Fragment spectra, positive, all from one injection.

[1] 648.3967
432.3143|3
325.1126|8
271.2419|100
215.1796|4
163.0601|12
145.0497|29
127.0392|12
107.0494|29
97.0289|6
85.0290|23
Likely formula C32H54O12 ([M+NH4]+, ion C32H58NO12+). Class: Prenol lipids. RT 312 s.
Assigned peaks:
- 85.0290: C4H5O2+
- 97.0289: C5H5O2+
- 107.0494: C7H7O+
- 127.0392: C6H7O3+
- 145.0497: C6H9O4+
- 163.0601: C6H11O5+
- 215.1796: C16H23+
- 271.2419: C20H31+
- 325.1126: C12H21O10+

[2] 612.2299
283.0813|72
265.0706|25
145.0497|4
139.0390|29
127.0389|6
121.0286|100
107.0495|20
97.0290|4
Likely formula C28H34O14 ([M+NH4]+, ion C28H38NO14+). RT 314 s.
Assigned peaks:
- 107.0495: C7H7O+
- 121.0286: C7H5O2+
- 127.0389: C6H7O3+
- 139.0390: C7H7O3+
- 265.0706: C13H13O6+
- 283.0813: C13H15O7+

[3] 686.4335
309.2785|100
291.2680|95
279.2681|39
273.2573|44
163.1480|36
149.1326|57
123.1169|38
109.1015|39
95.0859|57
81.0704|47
Likely formula C32H60O14 ([M+NH4]+, ion C32H64NO14+). RT 316 s.
Assigned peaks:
- 81.0704: C6H9+
- 95.0859: C7H11+
- 109.1015: C8H13+
- 123.1169: C9H15+
- 149.1326: C11H17+
- 163.1480: C12H19+
- 273.2573: C20H33+
- 279.2681: C19H35O+
- 291.2680: C20H35O+
- 309.2785: C20H37O2+

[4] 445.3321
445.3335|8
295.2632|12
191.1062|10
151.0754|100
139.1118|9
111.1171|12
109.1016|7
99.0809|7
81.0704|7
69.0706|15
Composition C28H45O4+; not identified further. RT 318 s.
Assigned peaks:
- 69.0706: C5H9+
- 81.0704: C6H9+
- 99.0809: C6H11O+
- 109.1016: C8H13+
- 111.1171: C8H15+
- 139.1118: C9H15O+
- 151.0754: C9H11O2+
- 191.1062: C12H15O2+
- 295.2632: C19H35O2+
- 445.3335: C28H45O4+ (precursor)

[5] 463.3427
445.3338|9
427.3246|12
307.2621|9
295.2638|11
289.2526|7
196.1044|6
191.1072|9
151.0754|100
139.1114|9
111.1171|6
Composition C28H47O5+; not identified further. Class: Prenol lipids. RT 323 s.
Assigned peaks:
- 111.1171: C8H15+
- 139.1114: C9H15O+
- 151.0754: C9H11O2+
- 191.1072: C12H15O2+
- 289.2526: C20H33O+
- 295.2638: C19H35O2+
- 307.2621: C20H35O2+
- 445.3338: C28H45O4+

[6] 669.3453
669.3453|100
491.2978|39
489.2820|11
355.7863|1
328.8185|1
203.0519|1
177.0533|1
Likely formula C32H54O13 ([M+Na]+, ion C32H54NaO13+). Class: Prenol lipids. RT 330 s.
Assigned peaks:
- 489.2820: C26H42NaO7+
- 491.2978: C26H44NaO7+
- 669.3453: C32H54NaO13+ (precursor)
Structure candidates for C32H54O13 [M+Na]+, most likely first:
- Lyciumoside VIII, C=CC(C)(CCC=C(C)CCC=C(C)C(O)CC=C(C)COC1OC(CO)C(O)C(O)C1O)OC1OC(CO)C(O)C(O)C1O: 10%
- none of these: 90%

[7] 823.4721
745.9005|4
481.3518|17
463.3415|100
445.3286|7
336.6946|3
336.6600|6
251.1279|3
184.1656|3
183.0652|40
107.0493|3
No annotation. RT 335 s.

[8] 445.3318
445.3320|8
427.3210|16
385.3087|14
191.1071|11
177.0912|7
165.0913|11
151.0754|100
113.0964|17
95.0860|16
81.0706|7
Composition C28H45O4+; not identified further. RT 347 s.
Assigned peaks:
- 81.0706: C6H9+
- 95.0860: C7H11+
- 113.0964: C7H13O+
- 151.0754: C9H11O2+
- 165.0913: C10H13O2+
- 177.0912: C11H13O2+
- 191.1071: C12H15O2+
- 385.3087: C26H41O2+
- 427.3210: C28H43O3+
- 445.3320: C28H45O4+ (precursor)

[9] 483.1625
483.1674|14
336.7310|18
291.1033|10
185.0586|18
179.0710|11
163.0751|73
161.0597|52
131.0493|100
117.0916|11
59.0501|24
Likely formula C24H28O9 ([M+Na]+, ion C24H28NaO9+). RT 410 s.
Assigned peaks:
- 59.0501: C3H7O+
- 117.0916: C6H13O2+
- 131.0493: C9H7O+
- 161.0597: C10H9O2+
- 163.0751: C10H11O2+
- 179.0710: C10H11O3+
- 291.1033: C19H15O3+
- 483.1674: C24H28NaO9+ (precursor)
Structure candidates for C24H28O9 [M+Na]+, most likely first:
- COc1cc(C(O)C(COC(C)=O)Oc2ccc(C=CCOC(C)=O)cc2OC)ccc1O: 50%
- COc1cc(C(O)C(COC(C)=O)Oc2ccc(C=CCOC(C)=O)cc2)cc(OC)c1O: 4%
- none of these: 46%

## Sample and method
Species: Vanilla planifolia
Instrument: Orbitrap Fusion
Material: leaf
Setting: botanical garden, adult live plants
Study: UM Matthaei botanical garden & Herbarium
Tags: Plant peptides
Repository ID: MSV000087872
